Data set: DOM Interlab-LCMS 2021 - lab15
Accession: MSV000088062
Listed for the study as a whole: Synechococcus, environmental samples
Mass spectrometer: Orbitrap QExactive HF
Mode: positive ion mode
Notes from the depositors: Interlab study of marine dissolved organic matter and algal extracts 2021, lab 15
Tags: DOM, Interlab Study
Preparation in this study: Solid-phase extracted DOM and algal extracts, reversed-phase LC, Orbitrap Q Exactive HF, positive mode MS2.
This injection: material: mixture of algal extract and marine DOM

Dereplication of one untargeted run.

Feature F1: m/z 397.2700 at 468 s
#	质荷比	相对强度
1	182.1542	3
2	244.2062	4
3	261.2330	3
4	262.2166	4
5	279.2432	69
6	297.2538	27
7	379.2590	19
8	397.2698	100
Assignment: Best ion formula, uncertain: C21H37N2O5+. (p = 0.57).
Fragment ions: m/z 397.2698 precursor; m/z 379.2590 C21H35N2O4+; m/z 297.2538 C17H33N2O2+; m/z 279.2432 C17H31N2O+; m/z 262.2166 C17H28NO+; m/z 261.2330 C17H29N2+; m/z 244.2062 C17H26N+; m/z 182.1542 C11H20NO+

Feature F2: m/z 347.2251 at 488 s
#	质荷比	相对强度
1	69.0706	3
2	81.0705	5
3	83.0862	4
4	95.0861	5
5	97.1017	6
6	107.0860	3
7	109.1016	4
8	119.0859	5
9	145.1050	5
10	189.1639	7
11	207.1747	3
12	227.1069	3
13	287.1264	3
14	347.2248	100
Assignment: Best formula C18H34O4S as [M+H]+; not identified further.
Fragment ions: m/z 347.2248 precursor; m/z 207.1747 C14H23O+; m/z 189.1639 C14H21+; m/z 145.1050 C8H17S+; m/z 119.0859 C9H11+; m/z 109.1016 C8H13+; m/z 107.0860 C8H11+; m/z 97.1017 C7H13+; m/z 95.0861 C7H11+; m/z 83.0862 C6H11+; m/z 81.0705 C6H9+; m/z 69.0706 C5H9+

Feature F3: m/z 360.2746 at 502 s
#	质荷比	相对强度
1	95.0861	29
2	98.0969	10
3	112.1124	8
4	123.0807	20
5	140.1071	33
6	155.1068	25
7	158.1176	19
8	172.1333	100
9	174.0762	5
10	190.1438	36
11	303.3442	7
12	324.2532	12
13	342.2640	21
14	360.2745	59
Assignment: Ion C19H38NO5+, likely [M+H]+ of C19H37NO5; structure open. (p = 0.95).
Fragment ions: m/z 360.2745 precursor; m/z 342.2640 C19H36NO4+; m/z 324.2532 C19H34NO3+; m/z 190.1438 C9H20NO3+; m/z 174.0762 C7H12NO4+; m/z 172.1333 C9H18NO2+; m/z 158.1176 C8H16NO2+; m/z 155.1068 C9H15O2+; m/z 140.1071 C8H14NO+; m/z 123.0807 C8H11O+; m/z 112.1124 C7H14N+; m/z 98.0969 C6H12N+; m/z 95.0861 C7H11+

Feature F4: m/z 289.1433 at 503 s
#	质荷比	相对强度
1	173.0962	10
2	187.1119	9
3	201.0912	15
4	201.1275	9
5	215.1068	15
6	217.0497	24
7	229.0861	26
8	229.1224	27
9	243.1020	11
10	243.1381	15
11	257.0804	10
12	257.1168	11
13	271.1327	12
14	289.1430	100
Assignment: Ion formula C17H21O4+; adduct and structure open. (p = 1.00).
Fragment ions: m/z 289.1430 precursor; m/z 271.1327 C17H19O3+; m/z 243.1381 C16H19O2+; m/z 243.1020 C15H15O3+; m/z 229.1224 C15H17O2+; m/z 229.0861 C14H13O3+; m/z 217.0497 C12H9O4+; m/z 215.1068 C14H15O2+; m/z 201.1275 C14H17O+; m/z 201.0912 C13H13O2+; m/z 187.1119 C13H15O+; m/z 173.0962 C12H13O+

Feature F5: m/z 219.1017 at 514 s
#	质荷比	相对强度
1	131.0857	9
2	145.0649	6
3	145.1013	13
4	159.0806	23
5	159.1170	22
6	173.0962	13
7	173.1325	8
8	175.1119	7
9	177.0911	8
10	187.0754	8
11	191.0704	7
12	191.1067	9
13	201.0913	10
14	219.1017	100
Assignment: Ion formula C13H15O3+; adduct and structure open. (p = 1.00).
Fragment ions: m/z 219.1017 precursor; m/z 201.0913 C13H13O2+; m/z 191.1067 C12H15O2+; m/z 191.0704 C11H11O3+; m/z 187.0754 C12H11O2+; m/z 177.0911 C11H13O2+; m/z 175.1119 C12H15O+; m/z 173.0962 C12H13O+; m/z 159.0806 C11H11O+; m/z 145.1013 C11H13+; m/z 145.0649 C10H9O+; m/z 131.0857 C10H11+

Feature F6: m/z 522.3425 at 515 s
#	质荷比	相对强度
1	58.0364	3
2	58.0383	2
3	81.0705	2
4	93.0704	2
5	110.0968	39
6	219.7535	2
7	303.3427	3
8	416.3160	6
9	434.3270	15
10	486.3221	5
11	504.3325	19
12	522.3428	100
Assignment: Ion formula C29H48NO7+; adduct and structure open. (p = 0.99).
Fragment ions: m/z 522.3428 precursor; m/z 504.3325 C29H46NO6+; m/z 486.3221 C29H44NO5+; m/z 434.3270 C26H44NO4+; m/z 416.3160 C26H42NO3+; m/z 110.0968 C7H12N+; m/z 93.0704 C7H9+; m/z 81.0705 C6H9+

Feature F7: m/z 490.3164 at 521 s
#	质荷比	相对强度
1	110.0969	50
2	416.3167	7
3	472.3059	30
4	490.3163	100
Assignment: Ion formula C28H44NO6+; adduct and structure open. (p = 1.00).
Fragment ions: m/z 490.3163 precursor; m/z 472.3059 C28H42NO5+; m/z 416.3167 C26H42NO3+; m/z 110.0969 C7H12N+

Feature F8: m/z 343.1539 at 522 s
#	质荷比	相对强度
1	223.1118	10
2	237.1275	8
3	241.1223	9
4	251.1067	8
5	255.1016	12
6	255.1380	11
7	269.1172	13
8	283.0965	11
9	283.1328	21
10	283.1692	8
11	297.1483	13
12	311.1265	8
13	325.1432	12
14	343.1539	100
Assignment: Ion formula C20H23O5+; adduct and structure open. (p = 1.00).
Fragment ions: m/z 343.1539 precursor; m/z 325.1432 C20H21O4+; m/z 297.1483 C19H21O3+; m/z 283.1328 C18H19O3+; m/z 283.0965 C17H15O4+; m/z 269.1172 C17H17O3+; m/z 255.1380 C17H19O2+; m/z 255.1016 C16H15O3+; m/z 251.1067 C17H15O2+; m/z 241.1223 C16H17O2+; m/z 237.1275 C17H17O+; m/z 223.1118 C16H15O+

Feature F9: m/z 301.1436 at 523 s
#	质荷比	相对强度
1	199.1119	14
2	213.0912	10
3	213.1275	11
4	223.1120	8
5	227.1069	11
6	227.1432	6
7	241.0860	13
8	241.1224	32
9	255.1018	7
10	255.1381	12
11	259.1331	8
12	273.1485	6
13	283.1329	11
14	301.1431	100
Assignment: Ion formula C18H21O4+; adduct and structure open. Possibly formed in the source. (p = 1.00).
Fragment ions: m/z 301.1431 precursor; m/z 283.1329 C18H19O3+; m/z 273.1485 C17H21O3+; m/z 259.1331 C16H19O3+; m/z 255.1381 C17H19O2+; m/z 255.1018 C16H15O3+; m/z 241.1224 C16H17O2+; m/z 241.0860 C15H13O3+; m/z 227.1432 C16H19O+; m/z 227.1069 C15H15O2+; m/z 223.1120 C16H15O+; m/z 213.1275 C15H17O+; m/z 213.0912 C14H13O2+; m/z 199.1119 C14H15O+

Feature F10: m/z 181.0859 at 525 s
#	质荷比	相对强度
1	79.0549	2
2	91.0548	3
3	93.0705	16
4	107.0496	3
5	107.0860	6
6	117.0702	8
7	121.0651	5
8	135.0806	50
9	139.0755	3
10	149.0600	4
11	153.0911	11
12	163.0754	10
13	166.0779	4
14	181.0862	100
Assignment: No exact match. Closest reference: 3,4-dihydroxyphenylglycol, OCC(O)c1ccc(O)c(O)c1 ([M+H-H2O]+ 153.0546), shifted by +28.0313 (+C2H4). Ion formula C10H13O3+. The formula is firmer than the structure.
Fragment ions: m/z 181.0862 precursor; m/z 163.0754 C10H11O2+; m/z 153.0911 C9H13O2+; m/z 139.0755 C8H11O2+; m/z 135.0806 C9H11O+; m/z 121.0651 C8H9O+; m/z 107.0860 C8H11+; m/z 107.0496 C7H7O+; m/z 93.0705 C7H9+; m/z 79.0549 C6H7+

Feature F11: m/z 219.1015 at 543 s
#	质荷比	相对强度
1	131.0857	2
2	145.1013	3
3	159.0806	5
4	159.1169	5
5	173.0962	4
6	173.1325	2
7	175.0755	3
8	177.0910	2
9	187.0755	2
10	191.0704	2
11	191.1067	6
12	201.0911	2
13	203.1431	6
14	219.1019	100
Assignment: Ion formula C13H15O3+; adduct and structure open. (p = 1.00).
Fragment ions: m/z 219.1019 precursor; m/z 201.0911 C13H13O2+; m/z 191.1067 C12H15O2+; m/z 191.0704 C11H11O3+; m/z 187.0755 C12H11O2+; m/z 177.0910 C11H13O2+; m/z 175.0755 C11H11O2+; m/z 173.0962 C12H13O+; m/z 159.0806 C11H11O+; m/z 145.1013 C11H13+; m/z 131.0857 C10H11+

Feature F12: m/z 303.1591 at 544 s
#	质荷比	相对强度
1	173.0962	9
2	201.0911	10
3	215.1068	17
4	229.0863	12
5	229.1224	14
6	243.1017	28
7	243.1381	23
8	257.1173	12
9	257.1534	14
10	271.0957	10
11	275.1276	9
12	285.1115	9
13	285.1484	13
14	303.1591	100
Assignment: Ion formula C18H23O4+; adduct and structure open. (p = 0.99).
Fragment ions: m/z 303.1591 precursor; m/z 285.1484 C18H21O3+; m/z 275.1276 C16H19O4+; m/z 257.1534 C17H21O2+; m/z 257.1173 C16H17O3+; m/z 243.1381 C16H19O2+; m/z 243.1017 C15H15O3+; m/z 229.1224 C15H17O2+; m/z 229.0863 C14H13O3+; m/z 215.1068 C14H15O2+; m/z 201.0911 C13H13O2+; m/z 173.0962 C12H13O+

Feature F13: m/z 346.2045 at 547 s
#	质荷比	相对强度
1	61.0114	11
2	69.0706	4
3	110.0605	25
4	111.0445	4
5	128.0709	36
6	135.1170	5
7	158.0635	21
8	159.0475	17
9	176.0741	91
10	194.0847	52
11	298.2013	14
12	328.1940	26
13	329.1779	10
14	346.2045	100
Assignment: Best ion formula, uncertain: C17H32NO4S+. (p = 0.87).
Fragment ions: m/z 346.2045 precursor; m/z 329.1779 C17H29O4S+; m/z 328.1940 C17H30NO3S+; m/z 298.2013 C16H28NO4+; m/z 194.0847 C7H16NO3S+; m/z 176.0741 C7H14NO2S+; m/z 159.0475 C7H11O2S+; m/z 158.0635 C7H12NOS+; m/z 135.1170 C10H15+; m/z 128.0709 C6H10NO2+; m/z 111.0445 C6H7O2+; m/z 110.0605 C6H8NO+; m/z 69.0706 C5H9+; m/z 61.0114 C2H5S+

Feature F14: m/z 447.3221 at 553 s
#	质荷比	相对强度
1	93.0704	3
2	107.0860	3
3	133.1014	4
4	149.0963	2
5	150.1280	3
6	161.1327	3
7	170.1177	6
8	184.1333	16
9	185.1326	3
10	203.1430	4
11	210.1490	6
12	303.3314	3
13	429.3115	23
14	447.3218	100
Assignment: Ion formula C26H43N2O4+; adduct and structure open. (p = 1.00).
Fragment ions: m/z 447.3218 precursor; m/z 429.3115 C26H41N2O3+; m/z 210.1490 C12H20NO2+; m/z 203.1430 C14H19O+; m/z 185.1326 C14H17+; m/z 184.1333 C10H18NO2+; m/z 170.1177 C9H16NO2+; m/z 161.1327 C12H17+; m/z 150.1280 C10H16N+; m/z 149.0963 C10H13O+; m/z 133.1014 C10H13+; m/z 107.0860 C8H11+; m/z 93.0704 C7H9+

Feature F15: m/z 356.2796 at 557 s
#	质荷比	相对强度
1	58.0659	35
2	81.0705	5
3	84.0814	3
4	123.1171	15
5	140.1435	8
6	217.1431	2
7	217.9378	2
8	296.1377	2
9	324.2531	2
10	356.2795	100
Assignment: Ion C20H38NO4+, likely [M+H]+ of C20H37NO4; structure open. (p = 0.96).
Fragment ions: m/z 356.2795 precursor; m/z 324.2531 C19H34NO3+; m/z 217.1431 C11H21O4+; m/z 140.1435 C9H18N+; m/z 123.1171 C9H15+; m/z 84.0814 C5H10N+; m/z 81.0705 C6H9+; m/z 58.0659 C3H8N+
Chance of each structure for C20H37NO4 [M+H]+: COC(=O)CCCCCCCCC(=O)OC1CC(C)(C)NC(C)(C)C1 (in silico) (0.11); CCC(C)(CC(C)(C)C(=O)OC)C(=O)OC1CC(C)(C)NC(C)(C)C1 (0.03); not listed (0.86)

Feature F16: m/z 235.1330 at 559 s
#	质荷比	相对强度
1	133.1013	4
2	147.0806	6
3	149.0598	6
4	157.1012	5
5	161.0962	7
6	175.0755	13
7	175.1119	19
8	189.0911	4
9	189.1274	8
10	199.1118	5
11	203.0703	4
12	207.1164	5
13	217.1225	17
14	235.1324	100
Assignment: Ion formula C14H19O3+; adduct and structure open. (p = 1.00).
Fragment ions: m/z 235.1324 precursor; m/z 217.1225 C14H17O2+; m/z 199.1118 C14H15O+; m/z 189.1274 C13H17O+; m/z 189.0911 C12H13O2+; m/z 175.1119 C12H15O+; m/z 175.0755 C11H11O2+; m/z 161.0962 C11H13O+; m/z 157.1012 C12H13+; m/z 149.0598 C9H9O2+; m/z 147.0806 C10H11O+; m/z 133.1013 C10H13+

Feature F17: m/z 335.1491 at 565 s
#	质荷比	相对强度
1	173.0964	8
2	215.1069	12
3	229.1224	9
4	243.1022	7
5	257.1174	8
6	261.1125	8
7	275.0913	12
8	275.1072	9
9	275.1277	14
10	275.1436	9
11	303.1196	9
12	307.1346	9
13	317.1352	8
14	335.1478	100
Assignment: Ion formula C18H23O6+; adduct and structure open. (p = 0.99).
Fragment ions: m/z 335.1478 precursor; m/z 275.1277 C16H19O4+; m/z 275.0913 C15H15O5+; m/z 261.1125 C15H17O4+; m/z 257.1174 C16H17O3+; m/z 243.1022 C15H15O3+; m/z 229.1224 C15H17O2+; m/z 215.1069 C14H15O2+; m/z 173.0964 C12H13O+

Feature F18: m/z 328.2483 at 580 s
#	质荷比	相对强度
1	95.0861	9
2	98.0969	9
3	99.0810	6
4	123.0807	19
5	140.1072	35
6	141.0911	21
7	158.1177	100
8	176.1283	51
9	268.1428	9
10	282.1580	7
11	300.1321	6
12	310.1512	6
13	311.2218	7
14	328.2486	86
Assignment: Ion C18H34NO4+, likely [M+H]+ of C18H33NO4; structure open. (p = 0.86).
Fragment ions: m/z 328.2486 precursor; m/z 311.2218 C18H31O4+; m/z 176.1283 C8H18NO3+; m/z 158.1177 C8H16NO2+; m/z 141.0911 C8H13O2+; m/z 140.1072 C8H14NO+; m/z 123.0807 C8H11O+; m/z 99.0810 C6H11O+; m/z 98.0969 C6H12N+; m/z 95.0861 C7H11+

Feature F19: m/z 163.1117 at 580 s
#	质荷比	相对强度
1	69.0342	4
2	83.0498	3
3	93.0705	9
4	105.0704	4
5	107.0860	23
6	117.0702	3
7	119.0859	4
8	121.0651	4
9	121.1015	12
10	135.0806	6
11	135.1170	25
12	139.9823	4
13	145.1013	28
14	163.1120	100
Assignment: Ion formula C11H15O+; adduct and structure open. (p = 1.00).
Fragment ions: m/z 163.1120 precursor; m/z 145.1013 C11H13+; m/z 135.1170 C10H15+; m/z 135.0806 C9H11O+; m/z 121.1015 C9H13+; m/z 121.0651 C8H9O+; m/z 119.0859 C9H11+; m/z 117.0702 C9H9+; m/z 107.0860 C8H11+; m/z 105.0704 C8H9+; m/z 93.0705 C7H9+; m/z 83.0498 C5H7O+; m/z 69.0342 C4H5O+

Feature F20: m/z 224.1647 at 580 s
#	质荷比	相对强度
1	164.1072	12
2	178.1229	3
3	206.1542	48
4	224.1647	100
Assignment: Ion C13H22NO2+, likely [M+H]+ of C13H21NO2; structure open. (p = 0.85).
Fragment ions: m/z 224.1647 precursor; m/z 206.1542 C13H20NO+; m/z 178.1229 C11H16NO+; m/z 164.1072 C10H14NO+

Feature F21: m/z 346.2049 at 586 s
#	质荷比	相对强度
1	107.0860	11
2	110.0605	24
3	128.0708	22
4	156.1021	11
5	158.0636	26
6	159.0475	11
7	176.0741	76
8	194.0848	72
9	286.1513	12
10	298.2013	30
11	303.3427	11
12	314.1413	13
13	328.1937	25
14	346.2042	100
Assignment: Ion C17H32NO4S+; neutral C17H31NO4S, RDBE 3; structure open.
Fragment ions: m/z 346.2042 precursor; m/z 298.2013 C16H28NO4+; m/z 194.0848 C7H16NO3S+; m/z 176.0741 C7H14NO2S+; m/z 159.0475 C7H11O2S+; m/z 158.0636 C7H12NOS+; m/z 156.1021 C8H14NO2+; m/z 128.0708 C6H10NO2+; m/z 110.0605 C6H8NO+; m/z 107.0860 C8H11+

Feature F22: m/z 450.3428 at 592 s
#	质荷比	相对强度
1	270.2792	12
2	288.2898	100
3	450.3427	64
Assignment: Ion C23H48NO7+, likely [M+H]+ of C23H47NO7; structure open. (p = 0.90).
Fragment ions: m/z 450.3427 precursor; m/z 288.2898 C17H38NO2+; m/z 270.2792 C17H36NO+

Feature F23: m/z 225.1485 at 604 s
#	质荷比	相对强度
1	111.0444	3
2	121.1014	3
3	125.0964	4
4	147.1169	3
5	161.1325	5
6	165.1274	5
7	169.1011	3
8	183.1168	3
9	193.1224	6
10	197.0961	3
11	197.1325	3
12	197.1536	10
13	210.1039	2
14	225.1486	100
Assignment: Ion formula C13H21O3+; adduct and structure open. (p = 1.00).
Fragment ions: m/z 225.1486 precursor; m/z 197.1536 C12H21O2+; m/z 193.1224 C12H17O2+; m/z 165.1274 C11H17O+; m/z 161.1325 C12H17+; m/z 147.1169 C11H15+; m/z 125.0964 C8H13O+; m/z 121.1014 C9H13+; m/z 111.0444 C6H7O2+

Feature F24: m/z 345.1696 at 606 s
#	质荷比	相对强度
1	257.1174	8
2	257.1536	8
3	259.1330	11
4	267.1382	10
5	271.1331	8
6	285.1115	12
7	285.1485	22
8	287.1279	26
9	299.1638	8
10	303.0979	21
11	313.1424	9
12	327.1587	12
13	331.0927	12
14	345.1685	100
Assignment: Ion formula C20H25O5+; adduct and structure open. (p = 0.99).
Fragment ions: m/z 345.1685 precursor; m/z 287.1279 C17H19O4+; m/z 285.1485 C18H21O3+; m/z 271.1331 C17H19O3+; m/z 267.1382 C18H19O2+; m/z 259.1330 C16H19O3+; m/z 257.1536 C17H21O2+; m/z 257.1174 C16H17O3+

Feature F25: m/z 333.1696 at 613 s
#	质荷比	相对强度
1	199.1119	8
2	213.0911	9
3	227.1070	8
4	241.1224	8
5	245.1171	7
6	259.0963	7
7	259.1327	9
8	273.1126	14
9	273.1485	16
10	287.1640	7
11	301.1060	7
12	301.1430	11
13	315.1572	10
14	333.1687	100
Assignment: Ion formula C19H25O5+; adduct and structure open. (p = 1.00).
Fragment ions: m/z 333.1687 precursor; m/z 287.1640 C18H23O3+; m/z 273.1485 C17H21O3+; m/z 273.1126 C16H17O4+; m/z 259.1327 C16H19O3+; m/z 259.0963 C15H15O4+; m/z 245.1171 C15H17O3+; m/z 241.1224 C16H17O2+; m/z 227.1070 C15H15O2+; m/z 213.0911 C14H13O2+; m/z 199.1119 C14H15O+

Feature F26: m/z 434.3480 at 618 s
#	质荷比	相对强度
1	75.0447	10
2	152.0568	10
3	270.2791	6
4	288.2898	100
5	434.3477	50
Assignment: Ion formula C23H48NO6+; adduct and structure open. (p = 0.96).
Fragment ions: m/z 434.3477 precursor; m/z 288.2898 C17H38NO2+; m/z 270.2791 C17H36NO+; m/z 75.0447 C3H7O2+

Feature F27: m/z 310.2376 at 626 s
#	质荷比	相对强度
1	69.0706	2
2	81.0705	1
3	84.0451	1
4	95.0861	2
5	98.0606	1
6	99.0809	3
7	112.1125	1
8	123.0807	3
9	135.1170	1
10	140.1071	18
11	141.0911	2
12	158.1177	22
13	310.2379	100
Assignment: Ion formula C18H32NO3+; adduct and structure open. (p = 0.99).
Fragment ions: m/z 310.2379 precursor; m/z 158.1177 C8H16NO2+; m/z 141.0911 C8H13O2+; m/z 140.1071 C8H14NO+; m/z 135.1170 C10H15+; m/z 123.0807 C8H11O+; m/z 112.1125 C7H14N+; m/z 99.0809 C6H11O+; m/z 98.0606 C5H8NO+; m/z 95.0861 C7H11+; m/z 84.0451 C4H6NO+; m/z 81.0705 C6H9+; m/z 69.0706 C5H9+

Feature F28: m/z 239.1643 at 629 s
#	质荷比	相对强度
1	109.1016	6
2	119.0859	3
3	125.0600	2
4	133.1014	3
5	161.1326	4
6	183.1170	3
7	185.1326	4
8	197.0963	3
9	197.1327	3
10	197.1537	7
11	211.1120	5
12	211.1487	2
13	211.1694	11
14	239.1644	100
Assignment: Ion formula C14H23O3+; adduct and structure open. (p = 0.99).
Fragment ions: m/z 239.1644 precursor; m/z 211.1694 C13H23O2+; m/z 197.1537 C12H21O2+; m/z 185.1326 C14H17+; m/z 161.1326 C12H17+; m/z 133.1014 C10H13+; m/z 125.0600 C7H9O2+; m/z 119.0859 C9H11+; m/z 109.1016 C8H13+

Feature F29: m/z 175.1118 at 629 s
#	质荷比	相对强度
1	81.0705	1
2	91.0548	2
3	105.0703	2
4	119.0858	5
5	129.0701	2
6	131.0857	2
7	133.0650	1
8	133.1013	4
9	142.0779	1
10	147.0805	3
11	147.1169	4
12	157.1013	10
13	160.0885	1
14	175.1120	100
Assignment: Ion formula C12H15O+; adduct and structure open. (p = 1.00).
Fragment ions: m/z 175.1120 precursor; m/z 157.1013 C12H13+; m/z 147.1169 C11H15+; m/z 147.0805 C10H11O+; m/z 133.1013 C10H13+; m/z 133.0650 C9H9O+; m/z 131.0857 C10H11+; m/z 129.0701 C10H9+; m/z 119.0858 C9H11+; m/z 105.0703 C8H9+; m/z 91.0548 C7H7+; m/z 81.0705 C6H9+

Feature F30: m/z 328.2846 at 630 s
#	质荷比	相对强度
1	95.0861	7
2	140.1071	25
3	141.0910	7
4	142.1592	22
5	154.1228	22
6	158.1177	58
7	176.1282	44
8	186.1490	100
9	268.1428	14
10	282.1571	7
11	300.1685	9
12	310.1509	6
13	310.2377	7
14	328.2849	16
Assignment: Ion formula C19H38NO3+; adduct and structure open. (p = 0.97).
Fragment ions: m/z 328.2849 precursor; m/z 186.1490 C10H20NO2+; m/z 176.1282 C8H18NO3+; m/z 158.1177 C8H16NO2+; m/z 154.1228 C9H16NO+; m/z 142.1592 C9H20N+; m/z 141.0910 C8H13O2+; m/z 140.1071 C8H14NO+; m/z 95.0861 C7H11+

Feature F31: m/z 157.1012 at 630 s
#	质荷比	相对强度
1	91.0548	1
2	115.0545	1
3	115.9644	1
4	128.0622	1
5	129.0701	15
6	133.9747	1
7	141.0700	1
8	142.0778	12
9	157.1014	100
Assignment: Ion formula C12H13+; adduct and structure open. (p = 1.00).
Fragment ions: m/z 157.1014 precursor; m/z 142.0778 C11H10+•; m/z 141.0700 C11H9+; m/z 129.0701 C10H9+; m/z 115.0545 C9H7+; m/z 91.0548 C7H7+

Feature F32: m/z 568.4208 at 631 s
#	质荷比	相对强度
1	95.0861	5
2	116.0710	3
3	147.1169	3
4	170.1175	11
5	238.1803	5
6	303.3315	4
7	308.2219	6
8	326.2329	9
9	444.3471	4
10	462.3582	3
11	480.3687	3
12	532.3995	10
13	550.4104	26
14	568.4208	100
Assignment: Ion formula C32H58NO7+; adduct and structure open. (p = 0.99).
Fragment ions: m/z 568.4208 precursor; m/z 550.4104 C32H56NO6+; m/z 532.3995 C32H54NO5+; m/z 480.3687 C28H50NO5+; m/z 462.3582 C28H48NO4+; m/z 326.2329 C18H32NO4+; m/z 308.2219 C18H30NO3+; m/z 238.1803 C14H24NO2+; m/z 170.1175 C9H16NO2+; m/z 147.1169 C11H15+; m/z 116.0710 C5H10NO2+; m/z 95.0861 C7H11+

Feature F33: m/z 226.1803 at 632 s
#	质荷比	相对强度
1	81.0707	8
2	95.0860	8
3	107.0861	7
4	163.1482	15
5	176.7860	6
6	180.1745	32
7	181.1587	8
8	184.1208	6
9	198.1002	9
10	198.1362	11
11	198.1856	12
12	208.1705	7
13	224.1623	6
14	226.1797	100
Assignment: Ion formula C13H24NO2+; adduct and structure open. (p = 0.99).
Fragment ions: m/z 226.1797 precursor; m/z 208.1705 C13H22NO+; m/z 198.1856 C12H24NO+; m/z 181.1587 C12H21O+; m/z 180.1745 C12H22N+; m/z 163.1482 C12H19+; m/z 107.0861 C8H11+; m/z 95.0860 C7H11+; m/z 81.0707 C6H9+
